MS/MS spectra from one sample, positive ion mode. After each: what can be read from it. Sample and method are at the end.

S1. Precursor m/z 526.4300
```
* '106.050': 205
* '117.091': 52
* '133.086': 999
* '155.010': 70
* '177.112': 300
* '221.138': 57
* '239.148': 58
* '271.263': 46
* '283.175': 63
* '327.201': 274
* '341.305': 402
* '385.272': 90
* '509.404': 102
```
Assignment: The ion is C27H60NO8+. Likely class: Organooxygen compounds. Estimated probability 0.98. It comes off at 19.3 min.
Fragment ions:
  m/z 117.091 C6H13O2+
  m/z 239.148 C10H23O6+
  m/z 271.263 C17H35O2+
  m/z 283.175 C12H27O7+
  m/z 327.201 C14H31O8+
  m/z 509.404 C27H57O8+ loss of NH3

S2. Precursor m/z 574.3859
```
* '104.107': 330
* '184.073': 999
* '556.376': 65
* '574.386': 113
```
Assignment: lysophosphatidylcholine; LPC 22:3; C30H56NO7P; [M+H]+. The chain is known only by its carbons and double bonds. It comes off at 22.3 min.
Fragment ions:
  m/z 104.107 C5H14NO+
  m/z 184.073 C5H15NO4P+
  m/z 556.376 C30H55NO6P+ loss of H2O
  m/z 574.386 precursor

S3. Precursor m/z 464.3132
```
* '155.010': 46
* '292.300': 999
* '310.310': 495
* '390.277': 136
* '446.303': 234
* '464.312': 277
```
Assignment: Lipid LPE O-18:2 (C23H46NO6P, [M+H]+); chains and positions are not fixed. Estimated probability 0.95. It comes off at 22.1 min.
Fragment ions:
  m/z 155.010 C3H8O5P+
  m/z 292.300 C20H38N+
  m/z 310.310 C20H40NO+
  m/z 390.277 C20H41NO4P+ loss of C3H6O2
  m/z 446.303 C23H45NO5P+ loss of H2O
  m/z 464.312 precursor

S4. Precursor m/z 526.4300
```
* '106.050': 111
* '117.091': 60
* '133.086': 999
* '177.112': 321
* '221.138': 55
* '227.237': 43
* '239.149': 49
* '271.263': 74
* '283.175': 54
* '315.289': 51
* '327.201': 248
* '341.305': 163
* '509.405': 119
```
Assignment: C27H60NO8+; most likely C27H56O8 as [M+NH4]+. No structure assigned. Likely class: Organooxygen compounds. Estimated probability 0.96. It comes off at 20.4 min.
Fragment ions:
  m/z 117.091 C6H13O2+
  m/z 227.237 C15H31O+
  m/z 239.149 C10H23O6+
  m/z 271.263 C17H35O2+
  m/z 283.175 C12H27O7+
  m/z 327.201 C14H31O8+
  m/z 509.405 C27H57O8+ loss of NH3
Candidates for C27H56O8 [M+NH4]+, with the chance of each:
  CCCCCCCCCCCCCOCCOCCOCCOCCOCCOCCOCCO 0.23
  CC(C)CCCCCCCCCCOCCOCCOCCOCCOCCOCCOCCO 0.15
  something else 0.62

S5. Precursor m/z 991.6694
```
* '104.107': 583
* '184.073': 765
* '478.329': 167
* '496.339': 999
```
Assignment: The ion is C48H101N2O14P2+. Likely class: Glycerophospholipids. Estimated probability 0.99. It comes off at 18.7 min.
Fragment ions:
  m/z 104.107 C5H14NO+
  m/z 184.073 C5H15NO4P+

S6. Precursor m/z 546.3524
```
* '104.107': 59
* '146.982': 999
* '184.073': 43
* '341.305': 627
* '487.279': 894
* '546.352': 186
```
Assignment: Tentative: LPC 18:0 (C26H54NO7P, [M+Na]+). Branching and the place of the chain on the backbone are not determined. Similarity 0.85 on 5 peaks. It comes off at 22.5 min.
Fragment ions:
  m/z 104.107 C5H14NO+
  m/z 146.982 C2H5NaO4P+
  m/z 341.305 C21H41O3+
  m/z 487.279 C23H45NaO7P+ loss of C3H9N
  m/z 546.352 precursor

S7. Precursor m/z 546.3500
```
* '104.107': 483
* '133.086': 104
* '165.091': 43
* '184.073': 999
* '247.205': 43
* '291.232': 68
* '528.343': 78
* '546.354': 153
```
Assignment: C28H53NO7P+; most likely C28H52NO7P as [M+H]+. No structure assigned. Likely class: Glycerophospholipids. Estimated probability 0.97. It comes off at 19.3 min.
Fragment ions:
  m/z 104.107 C5H14NO+
  m/z 165.091 C10H13O2+
  m/z 184.073 C5H15NO4P+
  m/z 247.205 C17H27O+
  m/z 291.232 C19H31O2+
  m/z 528.343 C28H51NO6P+ loss of H2O
  m/z 546.354 precursor

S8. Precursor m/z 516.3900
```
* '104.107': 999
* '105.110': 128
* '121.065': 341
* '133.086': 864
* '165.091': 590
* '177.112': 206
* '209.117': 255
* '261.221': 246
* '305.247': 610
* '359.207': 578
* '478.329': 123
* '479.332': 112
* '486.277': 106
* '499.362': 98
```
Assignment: The ion is C28H54NO7+. Estimated probability 0.97. It comes off at 19.0 min.
Fragment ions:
  m/z 121.065 C8H9O+
  m/z 165.091 C10H13O2+
  m/z 209.117 C12H17O3+
  m/z 261.221 C18H29O+
  m/z 359.207 C18H31O7+
  m/z 499.362 C28H51O7+ loss of NH3

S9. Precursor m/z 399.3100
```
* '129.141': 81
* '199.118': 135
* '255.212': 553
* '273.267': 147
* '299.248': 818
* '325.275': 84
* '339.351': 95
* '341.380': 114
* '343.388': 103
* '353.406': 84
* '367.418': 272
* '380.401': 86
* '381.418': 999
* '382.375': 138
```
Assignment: No annotation. It comes off at 22.0 min.

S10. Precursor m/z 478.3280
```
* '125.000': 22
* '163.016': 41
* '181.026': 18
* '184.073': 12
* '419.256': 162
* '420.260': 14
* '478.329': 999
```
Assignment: The ion is C24H49NO6P+. Likely class: Glycerophospholipids. Estimated probability 0.99. It comes off at 19.0 min.
Fragment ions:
  m/z 125.000 C2H6O4P+
  m/z 163.016 C5H8O4P+
  m/z 181.026 C5H10O5P+
  m/z 184.073 C5H15NO4P+
  m/z 419.256 C21H40O6P+ loss of C3H9N
  m/z 478.329 precursor

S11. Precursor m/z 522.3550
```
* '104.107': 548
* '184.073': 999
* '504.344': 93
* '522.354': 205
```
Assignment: LPC 18:1, C26H52NO7P, [M+H]+; lysophosphatidylcholine by its class-specific fragments. Double-bond position and branching are not determined. It comes off at 20.5 min.
Fragment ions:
  m/z 104.107 C5H14NO+
  m/z 184.073 C5H15NO4P+
  m/z 504.344 C26H51NO6P+ loss of H2O
  m/z 522.354 precursor

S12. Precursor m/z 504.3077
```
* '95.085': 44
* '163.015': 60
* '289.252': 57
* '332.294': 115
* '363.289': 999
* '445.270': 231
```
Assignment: [M+H]+ of LPE 20:3, C25H46NO7P (rule-based lipid annotation). The chain is known only by its carbons and double bonds. It comes off at 18.8 min.
Fragment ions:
  m/z 95.085 C7H11+
  m/z 163.015 C5H8O4P+
  m/z 289.252 C20H33O+
  m/z 332.294 C22H38NO+
  m/z 363.289 C23H39O3+
  m/z 445.270 C23H42O6P+ loss of C2H5NO

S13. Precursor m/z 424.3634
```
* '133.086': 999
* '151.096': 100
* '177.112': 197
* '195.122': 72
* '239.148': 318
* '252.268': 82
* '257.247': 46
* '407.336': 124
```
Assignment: Laureth-5, CCCCCCCCCCCCOCCOCCOCCOCCOCCO or a close isomer (C22H46O6, [M+NH4]+). Likely class: Organooxygen compounds. Estimated probability 0.93. It comes off at 19.3 min.
Fragment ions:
  m/z 151.096 C6H15O4+
  m/z 195.122 C8H19O5+
  m/z 239.148 C10H23O6+
  m/z 407.336 C22H47O6+ loss of NH3
Candidates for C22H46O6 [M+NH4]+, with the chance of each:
  Laureth-5, CCCCCCCCCCCCOCCOCCOCCOCCOCCO 0.38
  something else 0.62

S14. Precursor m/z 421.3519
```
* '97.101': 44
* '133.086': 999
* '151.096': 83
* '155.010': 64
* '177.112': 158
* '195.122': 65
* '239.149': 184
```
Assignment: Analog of Laureth-5 (CCCCCCCCCCCCOCCOCCOCCOCCOCCO); mass difference +14.0157, +CH2. (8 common, 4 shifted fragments) So [M+H]+ of C23H48O6. The link is tentative. It comes off at 20.6 min.
Fragment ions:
  m/z 97.101 C7H13+
  m/z 151.096 C6H15O4+
  m/z 195.122 C8H19O5+
  m/z 239.149 C10H23O6+

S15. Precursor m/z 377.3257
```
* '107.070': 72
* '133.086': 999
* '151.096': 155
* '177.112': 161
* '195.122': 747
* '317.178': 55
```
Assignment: C21H45O5+; most likely C21H44O5 as [M+H]+. No structure assigned. Estimated probability 0.98. It comes off at 20.1 min.
Fragment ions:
  m/z 107.070 C4H11O3+
  m/z 151.096 C6H15O4+
  m/z 195.122 C8H19O5+
Candidates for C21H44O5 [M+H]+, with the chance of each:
  2-[2-[2-(2-tridecoxyethoxy)ethoxy]ethoxy]ethanol, CCCCCCCCCCCCCOCCOCCOCCOCCO 0.30
  2-[2-[2-[2-(11-methyldodecoxy)ethoxy]ethoxy]ethoxy]ethanol, CC(C)CCCCCCCCCCOCCOCCOCCOCCO 0.06
  something else 0.64

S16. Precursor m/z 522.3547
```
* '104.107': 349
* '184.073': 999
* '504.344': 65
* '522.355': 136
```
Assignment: [M+H]+ of LPC 18:1, C26H52NO7P (rule-based lipid annotation). The chain is known only by its carbons and double bonds. It comes off at 19.5 min.
Fragment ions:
  m/z 104.107 C5H14NO+
  m/z 184.073 C5H15NO4P+
  m/z 504.344 C26H51NO6P+ loss of H2O
  m/z 522.355 precursor

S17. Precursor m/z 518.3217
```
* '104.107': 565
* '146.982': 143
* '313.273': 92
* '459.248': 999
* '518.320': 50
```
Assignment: Lipid LPC 16:0 (C24H50NO7P, [M+Na]+); chains and positions are not fixed. Estimated probability 0.97. It comes off at 19.7 min.
Fragment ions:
  m/z 104.107 C5H14NO+
  m/z 146.982 C2H5NaO4P+
  m/z 313.273 C19H37O3+
  m/z 459.248 C21H41NaO7P+ loss of C3H9N
  m/z 518.320 precursor

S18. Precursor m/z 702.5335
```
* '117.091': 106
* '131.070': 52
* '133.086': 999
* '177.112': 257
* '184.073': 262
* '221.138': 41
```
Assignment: C35H76NO12+; most likely C35H72O12 as [M+NH4]+. No structure assigned. Estimated probability 0.97. It comes off at 18.9 min.
Fragment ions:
  m/z 117.091 C6H13O2+
  m/z 131.070 C6H11O3+
  m/z 133.086 C6H13O3+
  m/z 177.112 C8H17O4+
  m/z 184.073 C9H12O4+•
  m/z 221.138 C10H21O5+
Candidates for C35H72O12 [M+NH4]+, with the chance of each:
  CCCCCCCCCCCCCOCCOCCOCCOCCOCCOCCOCCOCCOCCOCCOCCO 0.13
  CC(C)CCCCCCCCCCOCCOCCOCCOCCOCCOCCOCCOCCOCCOCCOCCO 0.11
  something else 0.76

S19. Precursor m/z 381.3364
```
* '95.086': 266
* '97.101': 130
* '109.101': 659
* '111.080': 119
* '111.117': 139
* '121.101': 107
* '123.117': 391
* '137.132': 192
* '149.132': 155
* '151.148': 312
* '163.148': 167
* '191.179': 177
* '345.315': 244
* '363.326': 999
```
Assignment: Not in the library, but it fragments like FA 22:1 offset by +42.0106 = +C2H2O. (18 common, 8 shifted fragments) Ion C24H45O3+, neutral C24H44O3. Treat the relationship as a lead only. It comes off at 20.6 min.
Fragment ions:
  m/z 95.086 C7H11+
  m/z 97.101 C7H13+
  m/z 109.101 C8H13+
  m/z 111.080 C7H11O+
  m/z 111.117 C8H15+
  m/z 121.101 C9H13+
  m/z 123.117 C9H15+
  m/z 137.132 C10H17+
  m/z 149.132 C11H17+
  m/z 151.148 C11H19+
  m/z 163.148 C12H19+
  m/z 191.179 C14H23+
  m/z 345.315 C24H41O+ loss of 2 H2O
  m/z 363.326 C24H43O2+ loss of H2O

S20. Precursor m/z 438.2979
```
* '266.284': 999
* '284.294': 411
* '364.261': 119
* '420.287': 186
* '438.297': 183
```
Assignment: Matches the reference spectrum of LPE O-16:1: C21H44NO6P, ion [M+H]+. Double-bond position and branching are not determined. It comes off at 21.3 min.
Fragment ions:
  m/z 266.284 C18H36N+
  m/z 284.294 C18H38NO+
  m/z 364.261 C18H39NO4P+ loss of C3H6O2
  m/z 420.287 C21H43NO5P+ loss of H2O
  m/z 438.297 precursor

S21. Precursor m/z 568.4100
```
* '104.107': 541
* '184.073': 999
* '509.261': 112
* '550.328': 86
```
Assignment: No confident match or formula. It comes off at 21.4 min.

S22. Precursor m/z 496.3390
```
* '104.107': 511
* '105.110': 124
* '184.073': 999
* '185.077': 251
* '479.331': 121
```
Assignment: LPC 16:0, C24H50NO7P, [M+H]+; lysophosphatidylcholine by its class-specific fragments. It comes off at 19.5 min.
Fragment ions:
  m/z 104.107 C5H14NO+
  m/z 184.073 C5H15NO4P+

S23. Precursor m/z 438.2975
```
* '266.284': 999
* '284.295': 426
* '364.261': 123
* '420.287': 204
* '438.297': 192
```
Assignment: Lipid LPE O-16:1 (C21H44NO6P, [M+H]+), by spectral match. The chain is known only by its carbons and double bonds. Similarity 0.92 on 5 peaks. It comes off at 22.3 min.
Fragment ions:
  m/z 266.284 C18H36N+
  m/z 284.295 C18H38NO+
  m/z 364.261 C18H39NO4P+ loss of C3H6O2
  m/z 420.287 C21H43NO5P+ loss of H2O
  m/z 438.297 precursor

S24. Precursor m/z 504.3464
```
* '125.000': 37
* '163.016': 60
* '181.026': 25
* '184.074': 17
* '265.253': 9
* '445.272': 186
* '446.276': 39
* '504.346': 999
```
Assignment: The ion is C26H51NO6P+. Likely class: Glycerophospholipids. Estimated probability 0.98. It comes off at 19.9 min.
Fragment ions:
  m/z 125.000 C2H6O4P+
  m/z 163.016 C5H8O4P+
  m/z 181.026 C5H10O5P+
  m/z 184.074 C5H15NO4P+
  m/z 265.253 C18H33O+
  m/z 445.272 C23H42O6P+ loss of C3H9N
  m/z 504.346 precursor

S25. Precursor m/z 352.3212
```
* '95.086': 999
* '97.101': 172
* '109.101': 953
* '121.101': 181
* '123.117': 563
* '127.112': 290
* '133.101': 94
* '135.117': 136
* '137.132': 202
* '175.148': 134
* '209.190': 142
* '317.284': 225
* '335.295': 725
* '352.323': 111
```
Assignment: The ion is C22H42NO2+. Estimated probability 0.99. It comes off at 20.6 min.
Fragment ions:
  m/z 95.086 C7H11+
  m/z 97.101 C7H13+
  m/z 109.101 C8H13+
  m/z 121.101 C9H13+
  m/z 123.117 C9H15+
  m/z 127.112 C8H15O+
  m/z 133.101 C10H13+
  m/z 135.117 C10H15+
  m/z 137.132 C10H17+
  m/z 175.148 C13H19+
  m/z 209.190 C14H25O+
  m/z 317.284 C22H37O+ loss of H2O + NH3
  m/z 335.295 C22H39O2+ loss of NH3
  m/z 352.323 precursor

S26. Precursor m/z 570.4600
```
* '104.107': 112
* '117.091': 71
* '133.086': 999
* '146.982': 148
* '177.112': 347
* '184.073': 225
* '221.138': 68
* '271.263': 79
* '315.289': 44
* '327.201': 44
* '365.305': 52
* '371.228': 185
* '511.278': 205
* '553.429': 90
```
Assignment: C29H64NO9+; most likely C29H60O9 as [M+NH4]+. No structure assigned. Likely class: Organooxygen compounds. Estimated probability 0.96. It comes off at 20.1 min.
Fragment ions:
  m/z 117.091 C6H13O2+
  m/z 133.086 C6H13O3+
  m/z 177.112 C8H17O4+
  m/z 184.073 C9H12O4+•
  m/z 221.138 C10H21O5+
  m/z 271.263 C17H35O2+
  m/z 327.201 C14H31O8+
  m/z 371.228 C16H35O9+
  m/z 553.429 C29H61O9+ loss of NH3
Candidates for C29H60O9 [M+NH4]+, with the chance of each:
  CCCCCCCCCCCCCOCCOCCOCCOCCOCCOCCOCCOCCO 0.26
  CC(C)CCCCCCCCCCOCCOCCOCCOCCOCCOCCOCCOCCO 0.05
  something else 0.69

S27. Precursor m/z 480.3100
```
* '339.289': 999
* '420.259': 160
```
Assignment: LPE 18:1, C23H46NO7P, [M+H]+; lysophosphatidylethanolamine by its class-specific fragments. It comes off at 19.3 min.
Fragment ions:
  m/z 339.289 C21H39O3+

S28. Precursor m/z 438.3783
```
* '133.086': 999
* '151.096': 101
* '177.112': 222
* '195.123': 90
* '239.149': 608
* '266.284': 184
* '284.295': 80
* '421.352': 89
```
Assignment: C23H52NO6+; most likely C23H48O6 as [M+NH4]+. No structure assigned. Likely class: Organooxygen compounds. Estimated probability 0.94. It comes off at 20.2 min.
Fragment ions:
  m/z 151.096 C6H15O4+
  m/z 195.123 C8H19O5+
  m/z 239.149 C10H23O6+
  m/z 421.352 C23H49O6+ loss of NH3
Candidates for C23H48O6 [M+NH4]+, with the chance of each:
  2-[2-[2-[2-(2-tridecoxyethoxy)ethoxy]ethoxy]ethoxy]ethanol, CCCCCCCCCCCCCOCCOCCOCCOCCOCCO 0.21
  something else 0.79

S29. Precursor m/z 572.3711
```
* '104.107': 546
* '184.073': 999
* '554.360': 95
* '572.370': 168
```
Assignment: Fragments are those of a lysophosphatidylcholine. Mass fits LPC 22:4, C30H54NO7P, as [M+H]+. Double-bond position and branching are not determined. It comes off at 19.9 min.
Fragment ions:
  m/z 104.107 C5H14NO+
  m/z 184.073 C5H15NO4P+
  m/z 554.360 C30H53NO6P+ loss of H2O
  m/z 572.370 precursor

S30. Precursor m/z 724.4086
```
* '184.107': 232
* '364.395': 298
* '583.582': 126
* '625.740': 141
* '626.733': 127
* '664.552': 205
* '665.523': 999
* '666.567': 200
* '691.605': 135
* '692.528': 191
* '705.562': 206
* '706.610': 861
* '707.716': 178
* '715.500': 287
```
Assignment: No annotation. It comes off at 22.7 min.

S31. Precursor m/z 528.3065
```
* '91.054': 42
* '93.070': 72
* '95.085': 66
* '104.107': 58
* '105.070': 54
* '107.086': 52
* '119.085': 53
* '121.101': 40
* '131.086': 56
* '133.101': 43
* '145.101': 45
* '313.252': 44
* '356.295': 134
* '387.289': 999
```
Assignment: Lipid: LPE 22:5 (C27H46NO7P, [M+H]+). The chain is known only by its carbons and double bonds. It comes off at 18.9 min.
Fragment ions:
  m/z 91.054 C7H7+
  m/z 93.070 C7H9+
  m/z 95.085 C7H11+
  m/z 105.070 C8H9+
  m/z 107.086 C8H11+
  m/z 119.085 C9H11+
  m/z 121.101 C9H13+
  m/z 131.086 C10H11+
  m/z 133.101 C10H13+
  m/z 145.101 C11H13+
  m/z 313.252 C22H33O+
  m/z 356.295 C24H38NO+
  m/z 387.289 C25H39O3+

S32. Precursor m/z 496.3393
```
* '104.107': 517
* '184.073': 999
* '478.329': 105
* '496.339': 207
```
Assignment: Lipid: LPC 16:0 (C24H50NO7P, [M+H]+). Branching and the place of the chain on the backbone are not determined. It comes off at 20.7 min.
Fragment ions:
  m/z 104.107 C5H14NO+
  m/z 184.073 C5H15NO4P+
  m/z 478.329 C24H49NO6P+ loss of H2O
  m/z 496.339 precursor

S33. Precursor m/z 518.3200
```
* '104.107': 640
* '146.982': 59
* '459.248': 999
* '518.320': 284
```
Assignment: Lipid LPC 16:0 (C24H50NO7P, [M+Na]+); chains and positions are not fixed. Estimated probability 0.97. It comes off at 20.9 min.
Fragment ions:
  m/z 104.107 C5H14NO+
  m/z 146.982 C2H5NaO4P+
  m/z 459.248 C21H41NaO7P+ loss of C3H9N
  m/z 518.320 precursor

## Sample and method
Source: Mus musculus; MERS coronavirus
MS platform: LTQ Orbitrap Velos
Study design: Lipidomics of lungs from hDPP4 transgenic mice infected with mouse-adapted icMERS-CoV at two doses, compared with mock-infected controls, sampled on days 2, 4 and 7. The study is part of a multi-omics compendium of host responses to viral infection.
Sample: material: lung; treatment: icMERS-CoV MA1 infection, 5x10^6 pfu; strain: C57BL/6J-hDPP4; time: day 4; method: lipidomics LC-MS/MS positive mode, LTQ Orbitrap Velos, HSS T3; dose: 5x10^6 pfu
Data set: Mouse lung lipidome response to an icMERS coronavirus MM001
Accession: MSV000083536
